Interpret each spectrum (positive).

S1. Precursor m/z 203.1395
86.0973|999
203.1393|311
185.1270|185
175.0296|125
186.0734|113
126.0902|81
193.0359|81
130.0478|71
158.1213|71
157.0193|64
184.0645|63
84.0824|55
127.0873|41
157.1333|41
Ion formula C9H19N2O3+; adduct and structure open. Class: Carboxylic acids and derivatives. Eluted at 33 s.
Peaks: 86.0973 C5H12N+ | 127.0873 C6H11N2O+ loss of C3H8O2 | 157.1333 C8H17N2O+ loss of CH2O2 | 203.1393 C9H19N2O3+ (precursor)

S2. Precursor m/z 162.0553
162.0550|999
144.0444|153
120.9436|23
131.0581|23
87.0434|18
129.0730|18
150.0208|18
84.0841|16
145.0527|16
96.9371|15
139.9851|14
Ion C9H8NO2+, likely [M+H]+ of C9H7NO2; structure open. Eluted at 101 s.
Peaks: 144.0444 C9H6NO+ loss of H2O | 145.0527 C9H7NO+• | 162.0550 C9H8NO2+ (precursor)
Ranked candidates for C9H7NO2 [M+H]+: 0.41 Quinoline-4,8-diol, Oc1ccnc2c(O)cccc12 | 0.04 1,4a-dihydroquinoline-4,7-dione, O=C1C=CC2C(=O)C=CNC2=C1 | 0.55 other

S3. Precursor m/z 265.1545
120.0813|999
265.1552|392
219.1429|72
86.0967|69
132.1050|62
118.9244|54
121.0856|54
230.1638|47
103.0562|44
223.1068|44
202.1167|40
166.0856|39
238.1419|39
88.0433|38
Ion C14H21N2O3+, likely [M+H]+ of C14H20N2O3; structure open. Eluted at 128 s.
Peaks: 86.0967 C5H12N+ | 120.0813 C8H10N+ | 265.1552 C14H21N2O3+ (precursor)

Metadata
Organism: Homo sapiens
Acquired on: maXis
Study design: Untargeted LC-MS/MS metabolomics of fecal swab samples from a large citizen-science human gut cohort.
Material: feces
Extract: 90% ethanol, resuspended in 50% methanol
Clinical group: unhealthy (not otherwise specified)
Title: AmericanGut3K dataset
Repository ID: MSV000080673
